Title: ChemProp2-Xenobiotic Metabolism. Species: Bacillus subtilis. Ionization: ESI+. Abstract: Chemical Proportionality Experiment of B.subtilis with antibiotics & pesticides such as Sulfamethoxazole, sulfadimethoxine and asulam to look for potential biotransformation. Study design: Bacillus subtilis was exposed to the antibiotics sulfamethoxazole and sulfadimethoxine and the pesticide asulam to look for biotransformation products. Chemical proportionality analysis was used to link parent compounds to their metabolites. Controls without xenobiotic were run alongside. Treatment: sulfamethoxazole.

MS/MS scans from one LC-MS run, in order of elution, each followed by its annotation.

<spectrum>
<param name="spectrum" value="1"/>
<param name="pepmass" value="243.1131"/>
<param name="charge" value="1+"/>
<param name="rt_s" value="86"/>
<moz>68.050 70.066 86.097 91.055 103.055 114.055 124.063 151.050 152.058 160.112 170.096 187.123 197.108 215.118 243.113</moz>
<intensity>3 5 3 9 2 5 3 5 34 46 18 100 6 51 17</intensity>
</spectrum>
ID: Composition C14H15N2O2+; not identified further. Confidence 1.00.
Assigned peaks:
243.113 precursor
215.118 C13H15N2O+ (CO lost)
197.108 C13H13N2+ (CH2O2 lost)
187.123 C12H15N2+ (C2O2 lost)
170.096 C12H12N+ (C2H3NO2 lost)
160.112 C11H14N+ (C3HNO2 lost)
152.058 C7H8N2O2+•
151.050 C7H7N2O2+ (C7H8 lost)
114.055 C5H8NO2+ (C9H7N lost)
91.055 C7H7+ (C7H8N2O2 lost)
70.066 C4H8N+ (C10H7NO2 lost)

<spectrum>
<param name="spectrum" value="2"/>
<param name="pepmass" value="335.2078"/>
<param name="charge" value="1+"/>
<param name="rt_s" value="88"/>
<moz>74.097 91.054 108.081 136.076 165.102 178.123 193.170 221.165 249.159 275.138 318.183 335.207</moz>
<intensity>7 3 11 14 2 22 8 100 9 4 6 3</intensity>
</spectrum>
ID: Tentative composition C17H27N4O3+. Confidence 0.76.
Assigned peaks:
335.207 precursor
318.183 C17H24N3O3+ (NH3 lost)
249.159 C14H21N2O2+ (C3H6N2O lost)
221.165 C13H21N2O+ (C4H6N2O2 lost)
193.170 C12H21N2+ (C5H6N2O3 lost)
178.123 C11H16NO+ (C6H11N3O2 lost)
136.076 C8H10NO+ (C9H17N3O2 lost)
108.081 C7H10N+
74.097 C4H12N+

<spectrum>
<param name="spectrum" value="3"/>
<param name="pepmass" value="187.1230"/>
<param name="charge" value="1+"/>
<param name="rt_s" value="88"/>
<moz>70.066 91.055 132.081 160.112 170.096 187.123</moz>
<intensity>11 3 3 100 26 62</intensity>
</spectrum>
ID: Composition C12H15N2+; not identified further. Confidence 1.00.
Assigned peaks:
187.123 precursor
170.096 C12H12N+ (NH3 lost)
160.112 C11H14N+ (HCN lost)
70.066 C4H8N+ (C8H7N lost)

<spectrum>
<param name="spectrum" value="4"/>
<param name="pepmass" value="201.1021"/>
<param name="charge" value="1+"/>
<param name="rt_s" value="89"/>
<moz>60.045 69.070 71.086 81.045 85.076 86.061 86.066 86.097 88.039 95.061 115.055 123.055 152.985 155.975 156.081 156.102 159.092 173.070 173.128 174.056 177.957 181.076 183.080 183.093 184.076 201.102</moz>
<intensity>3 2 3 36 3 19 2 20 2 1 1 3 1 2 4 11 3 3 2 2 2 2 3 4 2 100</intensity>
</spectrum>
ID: Ion C12H13N2O+, likely [M+H]+ of C12H12N2O; structure open. Confidence 0.85.
Candidates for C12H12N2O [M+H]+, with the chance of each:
O=C(CCc1cnc[nH]1)c1ccccc1 (in silico): 0.16
not listed: 0.84
Assigned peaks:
201.102 precursor
184.076 C12H10NO+ (NH3 lost)
159.092 C10H11N2+ (C2H2O lost)
156.081 C11H10N+ (CH3NO lost)
123.055 C6H7N2O+ (C6H6 lost)
115.055 C9H7+ (C3H6N2O lost)
86.061 C4H8NO+ (C8H5N lost)
85.076 C4H9N2+ (C8H4O lost)
81.045 C4H5N2+ (C8H8O lost)
69.070 C5H9+ (C7H4N2O lost)
60.045 C2H6NO+ (C10H7N lost)

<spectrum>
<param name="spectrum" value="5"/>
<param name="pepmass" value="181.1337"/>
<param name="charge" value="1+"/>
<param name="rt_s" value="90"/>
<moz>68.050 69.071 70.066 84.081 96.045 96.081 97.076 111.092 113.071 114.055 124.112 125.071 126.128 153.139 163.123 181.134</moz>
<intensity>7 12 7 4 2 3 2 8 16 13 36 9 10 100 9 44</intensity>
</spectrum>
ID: Composition C10H17N2O+; not identified further. Confidence 1.00.
Assigned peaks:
181.134 precursor
163.123 C10H15N2+ (H2O lost)
153.139 C9H17N2+ (CO lost)
126.128 C8H16N+ (C2HNO lost)
125.071 C6H9N2O+ (C4H8 lost)
124.112 C8H14N+ (C2H3NO lost)
113.071 C5H9N2O+ (C5H8 lost)
111.092 C6H11N2+ (C4H6O lost)
70.066 C4H8N+ (C6H9NO lost)
69.071 C5H9+ (C5H8N2O lost)
68.050 C4H6N+ (C6H11NO lost)

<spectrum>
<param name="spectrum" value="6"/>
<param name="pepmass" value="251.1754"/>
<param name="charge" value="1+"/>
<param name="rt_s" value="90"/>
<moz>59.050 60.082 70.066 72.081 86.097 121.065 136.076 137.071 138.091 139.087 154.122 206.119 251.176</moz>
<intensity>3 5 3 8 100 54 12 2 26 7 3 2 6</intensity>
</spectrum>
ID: Ion C14H23N2O2+, likely [M+H]+ of C14H22N2O2; structure open. Likely class: Carboxylic acids and derivatives. Confidence 0.98.
Assigned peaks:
251.176 precursor
139.087 C7H11N2O+ (C7H12O lost)
138.091 C8H12NO+ (C6H11NO lost)
136.076 C8H10NO+ (C6H13NO lost)
121.065 C8H9O+ (C6H14N2O lost)
86.097 C5H12N+ (C9H11NO2 lost)
72.081 C4H10N+ (C10H13NO2 lost)
60.082 C3H10N+ (C11H13NO2 lost)

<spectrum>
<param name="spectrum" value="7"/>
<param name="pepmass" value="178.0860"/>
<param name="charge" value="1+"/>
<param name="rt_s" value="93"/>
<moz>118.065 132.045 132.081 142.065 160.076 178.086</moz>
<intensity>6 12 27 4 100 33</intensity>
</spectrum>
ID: Ion C10H12NO2+, likely [M+H]+ of C10H11NO2; structure open. Confidence 0.90.
Candidates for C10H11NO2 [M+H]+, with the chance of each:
3-(2-hydroxyethyl)-1,3-dihydroindol-2-one, O=C1Nc2ccccc2C1CCO: 0.09
3-hydroxy-1,3,4,5-tetrahydro-1-benzazepin-2-one, O=C1Nc2ccccc2CCC1O: 0.08
3a-Hydroxyfuroindoline, OC12CCOC1Nc1ccccc12: 0.04
CC1c2ccccc2NC(=O)C1O (in silico): 0.03
not listed: 0.76
Assigned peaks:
178.086 precursor
160.076 C10H10NO+ (H2O lost)
142.065 C10H8N+ (2 H2O lost)
132.081 C9H10N+ (CH2O2 lost)
132.045 C8H6NO+ (C2H6O lost)
118.065 C8H8N+ (C2H4O2 lost)

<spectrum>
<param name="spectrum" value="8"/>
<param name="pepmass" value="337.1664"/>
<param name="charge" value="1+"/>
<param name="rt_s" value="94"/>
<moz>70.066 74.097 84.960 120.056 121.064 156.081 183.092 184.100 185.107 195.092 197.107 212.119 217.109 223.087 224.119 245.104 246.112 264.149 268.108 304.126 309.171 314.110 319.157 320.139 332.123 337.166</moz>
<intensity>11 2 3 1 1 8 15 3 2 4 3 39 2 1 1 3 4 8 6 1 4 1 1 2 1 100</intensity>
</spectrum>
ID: Ion C19H21N4O2+, likely [M+H]+ of C19H20N4O2; structure open. Likely class: Carboxylic acids and derivatives. Confidence 0.92.
Candidates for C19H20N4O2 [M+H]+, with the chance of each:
O=C1C2Cc3[nH]cnc3C(Cc3ccccc3)N2C(=O)C2CCCN12 (in silico): 0.11
O=C1NC(Cc2ncn3c2CCc2ccccc2-3)C(=O)N2CCCC12 (in silico): 0.04
not listed: 0.85
Assigned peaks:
337.166 precursor
320.139 C19H18N3O2+ (NH3 lost)
309.171 C18H21N4O+ (CO lost)
268.108 C15H14N3O2+ (C4H7N lost)
264.149 C17H18N3+ (C2H3NO2 lost)
246.112 C12H14N4O2+•
245.104 C12H13N4O2+ (C7H8 lost)
217.109 C11H13N4O+ (C8H8O lost)
212.119 C13H14N3+ (C6H7NO2 lost)
197.107 C13H13N2+ (C6H8N2O2 lost)
195.092 C13H11N2+ (C6H10N2O2 lost)
185.107 C12H13N2+ (C7H8N2O2 lost)
183.092 C12H11N2+ (C7H10N2O2 lost)
156.081 C11H10N+ (C8H11N3O2 lost)
74.097 C4H12N+
70.066 C4H8N+

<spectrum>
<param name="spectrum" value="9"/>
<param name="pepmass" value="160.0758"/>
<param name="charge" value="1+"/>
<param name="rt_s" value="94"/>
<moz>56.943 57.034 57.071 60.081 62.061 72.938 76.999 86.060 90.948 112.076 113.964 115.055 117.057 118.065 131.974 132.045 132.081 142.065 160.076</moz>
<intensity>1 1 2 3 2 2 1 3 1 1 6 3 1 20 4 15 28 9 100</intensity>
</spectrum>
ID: Composition C10H10NO+; not identified further. Confidence 1.00.
Assigned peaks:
160.076 precursor
142.065 C10H8N+ (H2O lost)
132.081 C9H10N+ (CO lost)
132.045 C8H6NO+ (C2H4 lost)
118.065 C8H8N+ (C2H2O lost)
115.055 C9H7+ (CH3NO lost)

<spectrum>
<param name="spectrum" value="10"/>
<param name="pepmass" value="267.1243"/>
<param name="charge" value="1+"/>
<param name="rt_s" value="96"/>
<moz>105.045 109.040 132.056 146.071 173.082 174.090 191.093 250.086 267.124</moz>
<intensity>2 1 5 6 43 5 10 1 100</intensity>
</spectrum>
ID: Ion C15H15N4O+, likely [M+H]+ of C15H14N4O; structure open. Confidence 0.89.
Assigned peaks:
267.124 precursor
191.093 C9H11N4O+ (C6H4 lost)
174.090 C9H10N4+•
173.082 C9H9N4+ (C6H6O lost)
146.071 C8H8N3+ (C7H7NO lost)
132.056 C7H6N3+ (C8H9NO lost)
105.045 C6H5N2+ (C9H10N2O lost)

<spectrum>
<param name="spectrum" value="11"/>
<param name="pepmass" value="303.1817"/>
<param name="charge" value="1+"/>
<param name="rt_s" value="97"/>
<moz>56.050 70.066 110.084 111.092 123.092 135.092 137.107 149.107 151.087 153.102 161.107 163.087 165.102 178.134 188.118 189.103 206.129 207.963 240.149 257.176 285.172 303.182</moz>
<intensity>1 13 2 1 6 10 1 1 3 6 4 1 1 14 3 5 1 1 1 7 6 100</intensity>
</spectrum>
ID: Composition C16H23N4O2+; not identified further. Confidence 0.99.
Assigned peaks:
303.182 precursor
285.172 C16H21N4O+ (H2O lost)
257.176 C15H21N4+ (CH2O2 lost)
206.129 C11H16N3O+ (C5H7NO lost)
189.103 C11H13N2O+ (C5H10N2O lost)
188.118 C11H14N3+ (C5H9NO2 lost)
178.134 C10H16N3+ (C6H7NO2 lost)
165.102 C9H13N2O+ (C7H10N2O lost)
163.087 C9H11N2O+ (C7H12N2O lost)
161.107 C10H13N2+ (C6H10N2O2 lost)
153.102 C8H13N2O+ (C8H10N2O lost)
151.087 C8H11N2O+ (C8H12N2O lost)
149.107 C9H13N2+ (C7H10N2O2 lost)
137.107 C8H13N2+ (C8H10N2O2 lost)
135.092 C8H11N2+ (C8H12N2O2 lost)
123.092 C7H11N2+ (C9H12N2O2 lost)
111.092 C6H11N2+ (C10H12N2O2 lost)
70.066 C4H8N+
56.050 C3H6N+

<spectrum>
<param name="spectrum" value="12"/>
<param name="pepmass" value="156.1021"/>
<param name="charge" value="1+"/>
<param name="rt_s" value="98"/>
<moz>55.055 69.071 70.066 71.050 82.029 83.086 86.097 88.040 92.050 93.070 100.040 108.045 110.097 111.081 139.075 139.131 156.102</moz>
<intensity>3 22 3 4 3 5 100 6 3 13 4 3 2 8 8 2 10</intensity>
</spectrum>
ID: Composition C8H14NO2+; not identified further. Confidence 1.00.
Assigned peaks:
156.102 precursor
139.075 C8H11O2+ (NH3 lost)
111.081 C7H11O+ (CH3NO lost)
93.070 C7H9+ (CH5NO2 lost)
88.040 C3H6NO2+ (C5H8 lost)
86.097 C5H12N+ (C3H2O2 lost)
83.086 C6H11+ (C2H3NO2 lost)
71.050 C4H7O+ (C4H7NO lost)
69.071 C5H9+ (C3H5NO2 lost)

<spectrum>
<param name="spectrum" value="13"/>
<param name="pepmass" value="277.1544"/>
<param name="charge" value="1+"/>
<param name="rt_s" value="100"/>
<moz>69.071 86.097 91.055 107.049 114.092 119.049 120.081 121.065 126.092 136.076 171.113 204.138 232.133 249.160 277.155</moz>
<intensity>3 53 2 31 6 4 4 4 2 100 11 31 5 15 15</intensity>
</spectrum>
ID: Neutral formula C15H20N2O3 ([M+H]+); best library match Cyclo(Tyr-Leu), SMILES N1C(=O)C(Cc2ccc(O)cc2)NC(=O)C1CC(C)C. No standard was run, so an isomer is possible. Compound class: Carboxylic acids and derivatives.
Assigned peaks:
277.155 precursor
249.160 C14H21N2O2+ (CO lost)
232.133 C14H18NO2+ (CH3NO lost)
204.138 C13H18NO+ (C2H3NO2 lost)
171.113 C8H15N2O2+ (C7H6O lost)
136.076 C8H10NO+ (C7H11NO2 lost)
126.092 C7H12NO+ (C8H9NO2 lost)
121.065 C8H9O+ (C7H12N2O2 lost)
119.049 C8H7O+ (C7H14N2O2 lost)
114.092 C6H12NO+ (C9H9NO2 lost)
107.049 C7H7O+ (C8H14N2O2 lost)
91.055 C7H7+ (C8H14N2O3 lost)
86.097 C5H12N+ (C10H9NO3 lost)
69.071 C5H9+

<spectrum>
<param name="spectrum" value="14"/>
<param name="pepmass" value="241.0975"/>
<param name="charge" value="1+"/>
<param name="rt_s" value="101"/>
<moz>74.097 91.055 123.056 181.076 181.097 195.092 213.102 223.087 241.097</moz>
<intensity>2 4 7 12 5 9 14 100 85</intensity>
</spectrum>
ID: Composition C14H13N2O2+; not identified further. Confidence 1.00.
Assigned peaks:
241.097 precursor
223.087 C14H11N2O+ (H2O lost)
213.102 C13H13N2O+ (CO lost)
195.092 C13H11N2+ (CH2O2 lost)
181.076 C12H9N2+ (C2H4O2 lost)
123.056 C6H7N2O+ (C8H6O lost)

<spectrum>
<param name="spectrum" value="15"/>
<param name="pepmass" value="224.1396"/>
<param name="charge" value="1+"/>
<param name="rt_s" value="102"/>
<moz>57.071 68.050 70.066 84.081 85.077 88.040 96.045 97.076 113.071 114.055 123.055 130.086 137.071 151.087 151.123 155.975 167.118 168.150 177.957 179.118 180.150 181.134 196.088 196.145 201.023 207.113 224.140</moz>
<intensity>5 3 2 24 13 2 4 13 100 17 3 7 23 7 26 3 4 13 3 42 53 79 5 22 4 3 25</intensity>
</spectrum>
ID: Composition C11H18N3O2+; not identified further. Confidence 0.93.
Assigned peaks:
224.140 precursor
196.145 C10H18N3O+ (CO lost)
181.134 C10H17N2O+ (HNCO lost)
180.150 C10H18N3+ (CO2 lost)
179.118 C10H15N2O+ (CH3NO lost)
168.150 C9H18N3+ (C2O2 lost)
167.118 C9H15N2O+ (C2H3NO lost)
151.123 C9H15N2+ (C2H3NO2 lost)
151.087 C8H11N2O+ (C3H7NO lost)
137.071 C7H9N2O+ (C4H9NO lost)
130.086 C6H12NO2+ (C5H6N2 lost)
114.055 C5H8NO2+ (C6H10N2 lost)
113.071 C5H9N2O+ (C6H9NO lost)
97.076 C5H9N2+ (C6H9NO2 lost)
96.045 C5H6NO+ (C6H12N2O lost)
85.077 C4H9N2+ (C7H9NO2 lost)
84.081 C5H10N+ (C6H8N2O2 lost)
57.071 C4H9+ (C7H9N3O2 lost)

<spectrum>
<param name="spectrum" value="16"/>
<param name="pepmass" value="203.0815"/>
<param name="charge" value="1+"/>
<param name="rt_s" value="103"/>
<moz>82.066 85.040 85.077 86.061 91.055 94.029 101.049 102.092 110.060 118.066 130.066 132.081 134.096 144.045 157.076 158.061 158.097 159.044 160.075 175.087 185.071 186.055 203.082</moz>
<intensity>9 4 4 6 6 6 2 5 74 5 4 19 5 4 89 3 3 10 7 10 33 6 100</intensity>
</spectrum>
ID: Composition C11H11N2O2+; not identified further. Confidence 1.00.
Assigned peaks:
203.082 precursor
186.055 C11H8NO2+ (NH3 lost)
185.071 C11H9N2O+ (H2O lost)
175.087 C10H11N2O+ (CO lost)
160.075 C10H10NO+ (HNCO lost)
159.044 C10H7O2+ (CH4N2 lost)
157.076 C10H9N2+ (CH2O2 lost)
144.045 C9H6NO+ (C2H5NO lost)
132.081 C9H10N+ (C2HNO2 lost)
130.066 C9H8N+ (C2H3NO2 lost)
118.066 C8H8N+ (C3H3NO2 lost)
110.060 C6H8NO+ (C5H3NO lost)
94.029 C5H4NO+ (C6H7NO lost)
91.055 C7H7+ (C4H4N2O2 lost)
85.040 C3H5N2O+ (C8H6O lost)
82.066 C5H8N+ (C6H3NO2 lost)

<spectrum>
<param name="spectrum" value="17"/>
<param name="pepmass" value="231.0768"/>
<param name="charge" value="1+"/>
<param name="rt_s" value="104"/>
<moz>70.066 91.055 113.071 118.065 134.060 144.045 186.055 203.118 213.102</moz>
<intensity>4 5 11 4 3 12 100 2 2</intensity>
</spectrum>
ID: Ion C12H11N2O3+, likely [M+H]+ of C12H10N2O3; structure open. Confidence 0.72.
Assigned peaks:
186.055 C11H8NO2+ (CH3NO lost)
144.045 C9H6NO+ (C3H5NO2 lost)
118.065 C8H8N+ (C4H3NO3 lost)
91.055 C7H7+ (C5H4N2O3 lost)

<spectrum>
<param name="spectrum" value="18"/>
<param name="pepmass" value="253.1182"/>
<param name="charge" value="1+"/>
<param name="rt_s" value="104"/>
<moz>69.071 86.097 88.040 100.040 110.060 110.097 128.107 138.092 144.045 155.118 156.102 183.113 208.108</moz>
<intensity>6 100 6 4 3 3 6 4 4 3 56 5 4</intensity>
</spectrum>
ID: Composition C12H17N2O4+; not identified further. Likely class: Carboxylic acids and derivatives. Confidence 0.98.
Assigned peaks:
183.113 C9H15N2O2+ (C3H2O2 lost)
156.102 C8H14NO2+ (C4H3NO2 lost)
128.107 C7H14NO+ (C5H3NO3 lost)
88.040 C3H6NO2+ (C9H11NO2 lost)
86.097 C5H12N+ (C7H5NO4 lost)
69.071 C5H9+ (C7H8N2O4 lost)

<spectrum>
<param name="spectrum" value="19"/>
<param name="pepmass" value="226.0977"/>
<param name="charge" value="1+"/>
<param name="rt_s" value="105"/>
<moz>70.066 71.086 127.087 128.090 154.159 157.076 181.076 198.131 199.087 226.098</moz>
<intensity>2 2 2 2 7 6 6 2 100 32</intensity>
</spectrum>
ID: Ion C13H12N3O+, likely [M+H]+ of C13H11N3O; structure open. Confidence 0.86.
Candidates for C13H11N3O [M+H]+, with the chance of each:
1-methyl-9H-pyrido[3,4-b]indole-3-carboxamide, Cc1nc(C(N)=O)cc2c1[nH]c1ccccc12: 0.41
not listed: 0.59
Assigned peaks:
226.098 precursor
199.087 C12H11N2O+ (HCN lost)
181.076 C12H9N2+ (CH3NO lost)
157.076 C10H9N2+ (C3H3NO lost)

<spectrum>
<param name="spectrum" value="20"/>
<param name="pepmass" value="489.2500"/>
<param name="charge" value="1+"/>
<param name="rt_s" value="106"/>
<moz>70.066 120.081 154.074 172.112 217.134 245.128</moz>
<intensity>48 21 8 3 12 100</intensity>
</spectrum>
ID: Composition C28H33N4O4+; not identified further. Likely class: Carboxylic acids and derivatives. Confidence 1.00.
Assigned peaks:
245.128 C14H17N2O2+
217.134 C13H17N2O+
120.081 C8H10N+
70.066 C4H8N+

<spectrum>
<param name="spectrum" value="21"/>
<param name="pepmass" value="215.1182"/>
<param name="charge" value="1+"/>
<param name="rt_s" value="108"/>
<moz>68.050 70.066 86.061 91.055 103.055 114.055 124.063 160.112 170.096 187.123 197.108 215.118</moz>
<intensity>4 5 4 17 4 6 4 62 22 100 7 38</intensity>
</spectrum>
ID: Composition C13H15N2O+; not identified further. Confidence 0.97.
Assigned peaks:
215.118 precursor
197.108 C13H13N2+ (H2O lost)
187.123 C12H15N2+ (CO lost)
170.096 C12H12N+ (CH3NO lost)
160.112 C11H14N+ (C2HNO lost)
103.055 C8H7+ (C5H8N2O lost)
91.055 C7H7+ (C6H8N2O lost)
86.061 C4H8NO+ (C9H7N lost)
70.066 C4H8N+ (C9H7NO lost)

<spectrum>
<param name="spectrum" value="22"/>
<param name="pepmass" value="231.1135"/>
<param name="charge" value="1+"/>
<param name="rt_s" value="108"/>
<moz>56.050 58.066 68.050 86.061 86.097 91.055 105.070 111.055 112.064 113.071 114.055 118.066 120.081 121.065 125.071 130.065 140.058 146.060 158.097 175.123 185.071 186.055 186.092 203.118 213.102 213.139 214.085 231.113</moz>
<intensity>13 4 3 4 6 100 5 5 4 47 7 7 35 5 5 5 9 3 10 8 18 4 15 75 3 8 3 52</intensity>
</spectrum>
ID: Tentative composition C13H15N2O2+. Confidence 0.63.
Assigned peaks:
231.113 precursor
203.118 C12H15N2O+ (CO lost)
186.092 C12H12NO+ (CH3NO lost)
185.071 C11H9N2O+ (C2H6O lost)
175.123 C11H15N2+ (C2O2 lost)
158.097 C11H12N+ (C2H3NO2 lost)
130.065 C9H8N+ (C4H7NO2 lost)
125.071 C6H9N2O+ (C7H6O lost)
121.065 C8H9O+ (C5H6N2O lost)
120.081 C8H10N+ (C5H5NO2 lost)
118.066 C8H8N+ (C5H7NO2 lost)
114.055 C5H8NO2+ (C8H7N lost)
113.071 C5H9N2O+ (C8H6O lost)
111.055 C5H7N2O+ (C8H8O lost)
105.070 C8H9+ (C5H6N2O2 lost)
91.055 C7H7+ (C6H8N2O2 lost)
86.061 C4H8NO+ (C9H7NO lost)
56.050 C3H6N+ (C10H9NO2 lost)
